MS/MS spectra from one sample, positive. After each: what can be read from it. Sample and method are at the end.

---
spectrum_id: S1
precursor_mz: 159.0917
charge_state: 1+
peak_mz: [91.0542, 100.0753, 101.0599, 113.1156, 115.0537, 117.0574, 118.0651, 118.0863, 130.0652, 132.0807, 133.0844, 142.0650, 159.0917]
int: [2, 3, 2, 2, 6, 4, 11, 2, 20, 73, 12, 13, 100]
annotation: [null, null, null, null, "C9H7+ (CH4N2 lost)", null, "C8H8N+ (C2H3N lost)", null, "C9H8N+ (CH3N lost)", "C9H10N+ (HCN lost)", null, "C10H8N+ (NH3 lost)", "C10H11N2+ (precursor)"]
Annotation: Likely formula C10H10N2 ([M+H]+, ion C10H11N2+). (p = 0.80). Eluted at 255 s.
Chance of each structure for C10H10N2 [M+H]+: 1,2,3,4-tetrahydropyrrolo[2,3-b]indole, c1ccc2c3c([nH]c2c1)NCC3 0.15; none of these 0.85

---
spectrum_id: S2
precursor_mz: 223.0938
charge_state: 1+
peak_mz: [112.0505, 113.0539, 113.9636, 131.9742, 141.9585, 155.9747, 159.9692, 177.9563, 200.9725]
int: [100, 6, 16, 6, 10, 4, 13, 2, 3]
annotation: ["C4H6N3O+", null, null, null, null, null, null, null, null]
Annotation: Ion formula C8H11N6O2+; adduct and structure open. Class: Diazines. (p = 0.97). Eluted at 206 s.

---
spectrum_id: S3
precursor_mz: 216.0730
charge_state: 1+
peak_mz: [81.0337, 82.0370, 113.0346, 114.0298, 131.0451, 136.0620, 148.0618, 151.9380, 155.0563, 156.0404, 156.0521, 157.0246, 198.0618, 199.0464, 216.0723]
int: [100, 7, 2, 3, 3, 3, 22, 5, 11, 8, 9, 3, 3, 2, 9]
annotation: [null, null, null, null, null, null, null, null, "C5H7N4O2+ (CH3NO2 lost)", "C5H6N3O3+ (CH4N2O lost)", null, null, null, null, "C6H10N5O4+ (precursor)"]
Annotation: Ion C6H10N5O4+; neutral C6H9N5O4, RDBE 5; structure open. Eluted at 53 s.

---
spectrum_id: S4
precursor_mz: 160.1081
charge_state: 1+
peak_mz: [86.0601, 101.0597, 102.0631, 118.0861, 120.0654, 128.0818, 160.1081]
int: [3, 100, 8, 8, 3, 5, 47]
annotation: [null, "C5H9O2+ (CH5N3 lost)", null, "C5H12NO2+ (CH2N2 lost)", null, "C5H10N3O+ (CH4O lost)", "C6H14N3O2+ (precursor)"]
Annotation: Likely formula C6H13N3O2 ([M+H]+, ion C6H14N3O2+). Class: Carboxylic acids and derivatives. (p = 0.96). Eluted at 231 s.
Chance of each structure for C6H13N3O2 [M+H]+: Guanidinobutyric acid methyl ester, COC(=O)CCCNC(=N)N 0.36; delta-guanidinovaleric acid, N=C(N)NCCCCC(=O)O 0.07; none of these 0.57

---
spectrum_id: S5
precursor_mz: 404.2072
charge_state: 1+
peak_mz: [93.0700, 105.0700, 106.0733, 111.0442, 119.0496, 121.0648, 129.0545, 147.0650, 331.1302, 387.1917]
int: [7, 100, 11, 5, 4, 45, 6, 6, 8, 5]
annotation: ["C7H9+", "C8H9+", null, "C6H7O2+", "C8H7O+", "C8H9O+", "C6H9O3+", "C6H11O4+", null, null]
Annotation: Likely formula C22H26O6 ([M+NH4]+, ion C22H30NO6+). (p = 0.95). Eluted at 33 s.
Chance of each structure for C22H26O6 [M+NH4]+: Cc1ccc(C2OC3COC(c4ccc(C)cc4)OC3C(C(O)CO)O2)cc1 0.47; Cc1ccc(C2OCC(C(O)C(O)C3COC(c4ccc(C)cc4)O3)O2)cc1 0.09; Cc1ccccc1C1OC2COC(c3ccccc3C)OC2C(C(O)CO)O1 0.04; Cc1ccc(C2OCC(C3OC(c4ccc(C)cc4)OC3C(O)CO)O2)cc1 0.03; none of these 0.37

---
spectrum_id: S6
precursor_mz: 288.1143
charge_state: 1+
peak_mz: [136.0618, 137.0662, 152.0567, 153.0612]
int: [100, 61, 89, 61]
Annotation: No confident match or formula. Eluted at 168 s.

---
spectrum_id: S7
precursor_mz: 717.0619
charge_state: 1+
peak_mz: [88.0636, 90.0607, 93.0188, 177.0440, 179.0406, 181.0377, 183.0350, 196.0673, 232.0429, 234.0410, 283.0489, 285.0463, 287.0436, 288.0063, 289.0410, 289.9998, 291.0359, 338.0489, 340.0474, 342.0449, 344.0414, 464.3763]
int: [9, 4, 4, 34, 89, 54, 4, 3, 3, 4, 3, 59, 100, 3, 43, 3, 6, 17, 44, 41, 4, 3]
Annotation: No confident match or formula. Eluted at 156 s.

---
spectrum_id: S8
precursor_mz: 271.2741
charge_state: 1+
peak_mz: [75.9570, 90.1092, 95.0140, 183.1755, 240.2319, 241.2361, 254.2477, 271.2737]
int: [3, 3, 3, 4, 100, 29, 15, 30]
annotation: [null, null, null, null, "C15H30NO+ (CH5N lost)", null, "C16H32NO+ (NH3 lost)", "C16H35N2O+ (precursor)"]
Annotation: Likely formula C16H34N2O ([M+H]+, ion C16H35N2O+). (p = 1.00). Eluted at 232 s.
Chance of each structure for C16H34N2O [M+H]+: N-[3-(methylamino)propyl]dodecanamide, CCCCCCCCCCCC(=O)NCCCNC 0.30; N-(3-aminopropyl)-N-methyldodecanamide, CCCCCCCCCCCC(=O)N(C)CCCN 0.07; none of these 0.63

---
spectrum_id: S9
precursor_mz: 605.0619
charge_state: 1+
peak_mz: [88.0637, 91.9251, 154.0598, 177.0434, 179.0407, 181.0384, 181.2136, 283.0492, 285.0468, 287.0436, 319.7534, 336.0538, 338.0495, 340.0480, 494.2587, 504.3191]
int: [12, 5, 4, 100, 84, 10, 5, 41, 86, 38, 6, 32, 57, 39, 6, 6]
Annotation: Unassigned. Eluted at 82 s.

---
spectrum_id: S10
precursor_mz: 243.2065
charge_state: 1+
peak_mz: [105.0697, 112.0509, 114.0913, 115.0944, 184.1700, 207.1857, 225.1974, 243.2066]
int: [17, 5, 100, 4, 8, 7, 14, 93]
annotation: ["C8H9+", null, "C6H12NO+", null, "C11H22NO+ (C2H5NO lost)", "C13H23N2+ (2 H2O lost)", null, "C13H27N2O2+ (precursor)"]
Annotation: Likely formula C13H26N2O2 ([M+H]+, ion C13H27N2O2+). (p = 0.85). Eluted at 247 s.
Chance of each structure for C13H26N2O2 [M+H]+: 6-amino-N-(6-oxoheptyl)hexanamide, CC(=O)CCCCCNC(=O)CCCCCN 0.10; CCCCCCC(=O)NCCCCNC(C)=O (in silico) 0.04; none of these 0.86

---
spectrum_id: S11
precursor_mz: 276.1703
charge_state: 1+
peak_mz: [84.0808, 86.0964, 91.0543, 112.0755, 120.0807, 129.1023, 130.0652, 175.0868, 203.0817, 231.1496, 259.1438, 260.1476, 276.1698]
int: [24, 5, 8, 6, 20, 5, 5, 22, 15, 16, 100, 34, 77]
annotation: ["C5H10N+", "C5H12N+", "C7H7+", "C6H10NO+", "C8H10N+", "C6H13N2O+", "C9H8N+", "C10H11N2O+", "C11H11N2O2+ (C4H11N lost)", "C14H19N2O+ (CH3NO lost)", "C15H19N2O2+ (NH3 lost)", null, "C15H22N3O2+ (precursor)"]
Annotation: Ion formula C15H22N3O2+; adduct and structure open. Class: Carboxylic acids and derivatives. (p = 0.99). Eluted at 266 s.
Chance of each structure for C15H21N3O2 [M+H]+: 3-(4-aminobutyl)-6-benzylpiperazine-2,5-dione, NCCCCC1NC(=O)C(Cc2ccccc2)NC1=O 0.39; none of these 0.61

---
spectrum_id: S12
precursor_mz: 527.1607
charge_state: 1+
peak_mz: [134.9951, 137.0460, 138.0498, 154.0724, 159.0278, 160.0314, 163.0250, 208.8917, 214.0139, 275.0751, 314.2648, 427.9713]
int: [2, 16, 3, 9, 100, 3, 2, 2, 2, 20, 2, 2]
annotation: [null, "C5H5N4O+", null, "C5H8N5O+", null, null, null, null, null, null, null, null]
Annotation: Ion formula C20H24N8NaO8+; adduct and structure open. (p = 0.94). Eluted at 105 s.
Chance of each structure for C10H12N4O4 [2M+Na]+: Deoxyinosine, O=c1[nH]cnc2c1ncn2C1CC(O)C(CO)O1 0.30; O=c1[nH]cnc2c1ncn2C1OC(CO)CC1O 0.03; none of these 0.67

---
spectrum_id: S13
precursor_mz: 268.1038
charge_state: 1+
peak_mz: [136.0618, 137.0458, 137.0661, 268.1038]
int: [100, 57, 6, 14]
annotation: ["C5H6N5+", "C5H5N4O+", null, "C10H14N5O4+ (precursor)"]
Annotation: Ion formula C10H14N5O4+; adduct and structure open. Class: Purine nucleosides. (p = 1.00). Eluted at 115 s.

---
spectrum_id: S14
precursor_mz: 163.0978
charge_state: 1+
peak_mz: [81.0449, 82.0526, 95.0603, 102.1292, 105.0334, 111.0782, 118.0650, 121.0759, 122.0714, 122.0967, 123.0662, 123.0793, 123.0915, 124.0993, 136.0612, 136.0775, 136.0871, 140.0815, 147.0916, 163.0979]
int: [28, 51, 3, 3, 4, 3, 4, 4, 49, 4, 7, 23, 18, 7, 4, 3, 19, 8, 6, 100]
annotation: ["C4H5N2+ (C4H6N2 lost)", null, "C5H7N2+ (C3H4N2 lost)", null, null, null, null, "C7H9N2+ (CH2N2 lost)", "C6H8N3+ (C2H3N lost)", null, "C5H7N4+ (C3H4 lost)", "C6H9N3+•", "C7H11N2+ (CN2 lost)", null, null, null, "C7H10N3+ (HCN lost)", null, null, "C8H11N4+ (precursor)"]
Annotation: Ion formula C8H11N4+; adduct and structure open. (p = 1.00). Eluted at 30 s.

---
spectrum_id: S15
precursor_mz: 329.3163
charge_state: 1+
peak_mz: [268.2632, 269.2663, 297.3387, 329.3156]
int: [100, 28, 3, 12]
annotation: ["C17H34NO+ (C2H7NO lost)", null, null, "C19H41N2O2+ (precursor)"]
Annotation: Ion formula C19H41N2O2+; adduct and structure open. (p = 0.99). Eluted at 250 s.
Chance of each structure for C19H40N2O2 [M+H]+: N,N-dimethyl-3-(tetradecanoylamino)propan-1-amine oxide, CCCCCCCCCCCCCC(=O)NCCC[N+](C)(C)[O-] 0.30; N-[2-(2-hydroxyethylamino)ethyl]pentadecanamide, CCCCCCCCCCCCCCC(=O)NCCNCCO 0.04; none of these 0.66

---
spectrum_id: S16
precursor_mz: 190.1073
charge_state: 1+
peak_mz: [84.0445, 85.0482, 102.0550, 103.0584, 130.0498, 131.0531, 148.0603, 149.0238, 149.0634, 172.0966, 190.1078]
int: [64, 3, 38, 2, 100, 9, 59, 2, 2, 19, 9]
annotation: ["C4H6NO+", null, "C4H8NO2+ (C4H8O2 lost)", null, "C5H8NO3+ (C3H8O lost)", null, "C5H10NO4+ (C3H6 lost)", null, null, "C8H14NO3+ (H2O lost)", "C8H16NO4+ (precursor)"]
Annotation: Ion formula C8H16NO4+; adduct and structure open. Class: Carboxylic acids and derivatives. (p = 1.00). Eluted at 245 s.

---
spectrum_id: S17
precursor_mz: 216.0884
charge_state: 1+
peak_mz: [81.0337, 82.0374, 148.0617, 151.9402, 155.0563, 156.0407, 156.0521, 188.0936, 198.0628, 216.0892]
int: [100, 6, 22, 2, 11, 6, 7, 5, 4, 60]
annotation: ["C5H5O+ from *Cc1ccco1", null, "C6H6N5+ from *CNc1[nH]cnc2ncnc1-2", null, null, null, null, "C9H10N5+ (CO lost)", null, "C10H10N5O+ (precursor)"]
Annotation: Putatively kinetin (C10H9N5O, [M+H]+): c1coc(CNc2[nH]cnc3ncnc2-3)c1. Class: Imidazopyrimidines. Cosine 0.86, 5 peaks. Eluted at 61 s.

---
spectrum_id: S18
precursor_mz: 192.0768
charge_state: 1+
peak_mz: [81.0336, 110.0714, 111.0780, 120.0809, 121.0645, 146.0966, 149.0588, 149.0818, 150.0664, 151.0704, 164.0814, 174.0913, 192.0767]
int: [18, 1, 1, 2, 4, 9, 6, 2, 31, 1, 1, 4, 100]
annotation: ["C5H5O+", null, null, "C8H10N+ (CN2O2 lost)", "C8H9O+ (CHN3O lost)", null, null, null, "C7H8N3O+ (C2H2O lost)", null, "C8H10N3O+ (CO lost)", null, "C9H10N3O2+ (precursor)"]
Annotation: Likely formula C9H9N3O2 ([M+H]+, ion C9H10N3O2+). (p = 0.86). Eluted at 47 s.
Chance of each structure for C9H9N3O2 [M+H]+: CC(=O)Cc1cnc2cc[nH]c(=O)n12 (in silico) 0.14; N-(2-oxo-1,3-dihydrobenzimidazol-5-yl)acetamide, CC(=O)Nc1ccc2[nH]c(=O)[nH]c2c1 0.03; none of these 0.83

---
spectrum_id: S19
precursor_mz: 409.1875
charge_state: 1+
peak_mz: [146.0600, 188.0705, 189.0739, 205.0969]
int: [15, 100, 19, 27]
annotation: ["C9H8NO+", "C11H10NO2+", null, "C11H13N2O2+"]
Annotation: Ion formula C22H25N4O4+; adduct and structure open. Class: Indoles and derivatives. (p = 0.99). Eluted at 257 s.
Chance of each structure for C11H12N2O2 [2M+H]+: Tryptophan, NC(Cc1c[nH]c2ccccc12)C(=O)O 0.30; none of these 0.70

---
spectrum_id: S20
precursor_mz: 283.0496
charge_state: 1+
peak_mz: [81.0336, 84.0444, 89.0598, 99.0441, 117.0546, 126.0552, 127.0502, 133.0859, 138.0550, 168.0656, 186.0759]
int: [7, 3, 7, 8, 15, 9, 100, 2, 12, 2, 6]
annotation: ["C5H5O+", null, null, "C5H7O2+", null, "C6H8NO2+", "C5H7N2O2+", null, "C7H8NO2+", null, null]
Annotation: Precursor ion composition C10H11N4O4S+; no structure assigned. Eluted at 50 s.

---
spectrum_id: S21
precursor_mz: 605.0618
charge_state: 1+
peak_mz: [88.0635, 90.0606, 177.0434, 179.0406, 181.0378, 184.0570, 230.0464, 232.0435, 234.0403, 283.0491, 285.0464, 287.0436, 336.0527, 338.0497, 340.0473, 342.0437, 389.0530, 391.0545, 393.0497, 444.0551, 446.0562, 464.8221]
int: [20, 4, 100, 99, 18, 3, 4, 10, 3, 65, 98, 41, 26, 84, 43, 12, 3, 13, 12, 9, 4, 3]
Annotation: No confident match or formula. Eluted at 143 s.

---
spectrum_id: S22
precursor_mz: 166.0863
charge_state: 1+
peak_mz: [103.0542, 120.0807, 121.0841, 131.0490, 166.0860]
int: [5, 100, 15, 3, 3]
annotation: ["C8H7+ (CH5NO2 lost)", "C8H10N+ (CH2O2 lost)", null, null, "C9H12NO2+ (precursor)"]
Annotation: Ion formula C9H12NO2+; adduct and structure open. (p = 1.00). Eluted at 256 s.
Chance of each structure: Cinnamic acid, O=C(O)C=Cc1ccccc1 as [M+NH4]+ 0.30; Phenylalanine, NC(Cc1ccccc1)C(=O)O as [M+H]+ 0.04; none of these 0.66

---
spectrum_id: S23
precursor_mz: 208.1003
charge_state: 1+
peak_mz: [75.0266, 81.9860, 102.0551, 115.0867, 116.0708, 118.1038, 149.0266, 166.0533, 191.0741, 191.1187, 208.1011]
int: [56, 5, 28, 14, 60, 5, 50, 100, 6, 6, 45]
annotation: ["C3H7S+", null, "C4H8NO2+", null, "C5H10NO2+ (C3H8OS lost)", null, "C5H9O3S+ (C3H9N lost)", "C5H12NO3S+ (C3H6 lost)", "C8H15O3S+ (NH3 lost)", null, "C8H18NO3S+ (precursor)"]
Annotation: Ion formula C8H18NO3S+; adduct and structure open. (p = 0.99). Eluted at 245 s.

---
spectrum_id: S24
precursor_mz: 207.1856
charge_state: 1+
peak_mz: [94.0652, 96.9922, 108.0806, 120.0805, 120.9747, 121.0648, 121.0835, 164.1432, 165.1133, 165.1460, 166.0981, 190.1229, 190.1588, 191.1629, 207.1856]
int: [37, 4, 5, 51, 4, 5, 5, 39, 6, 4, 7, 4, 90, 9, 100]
annotation: ["C6H8N+", null, "C7H10N+ (C6H13N lost)", "C8H10N+ (C5H13N lost)", null, null, null, "C11H18N+ (C2H5N lost)", null, null, null, null, "C13H20N+ (NH3 lost)", null, "C13H23N2+ (precursor)"]
Annotation: Likely formula C13H22N2 ([M+H]+, ion C13H23N2+). (p = 0.83). Eluted at 217 s.

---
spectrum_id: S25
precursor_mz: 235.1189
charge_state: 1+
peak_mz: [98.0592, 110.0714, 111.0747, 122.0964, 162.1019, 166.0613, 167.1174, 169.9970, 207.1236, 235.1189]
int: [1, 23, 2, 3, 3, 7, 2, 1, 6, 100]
annotation: ["C5H8NO+", "C5H8N3+", null, "C8H12N+", "C9H12N3+ (C2H3NO2 lost)", "C7H8N3O2+ (C4H7N lost)", "C9H15N2O+ (C2N2O lost)", null, "C10H15N4O+ (CO lost)", "C11H15N4O2+ (precursor)"]
Annotation: Ion formula C11H15N4O2+; adduct and structure open. Class: Carboxylic acids and derivatives. (p = 1.00). Eluted at 257 s.

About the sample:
Sample origin: Homo sapiens
Acquired on: Q Exactive
Preparation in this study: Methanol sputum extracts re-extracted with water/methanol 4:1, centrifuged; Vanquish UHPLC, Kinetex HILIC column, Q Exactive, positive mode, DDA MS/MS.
Study design: Sputum methanol extracts from cystic fibrosis patients treated with tobramycin were analysed by HILIC LC-MS/MS to detect tobramycin and its metabolites. Some patients had Aspergillus reads in oxygen experiments and others did not. Each patient has five replicate injections.
This injection: clinical group: cystic fibrosis; material: sputum; method: HILIC positive DDA Q Exactive; treatment: tobramycin; extract: methanol, then water/methanol 4:1
Study: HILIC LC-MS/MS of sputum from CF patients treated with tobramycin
Tags: Cystic fibrosis, HILIC, Sputum
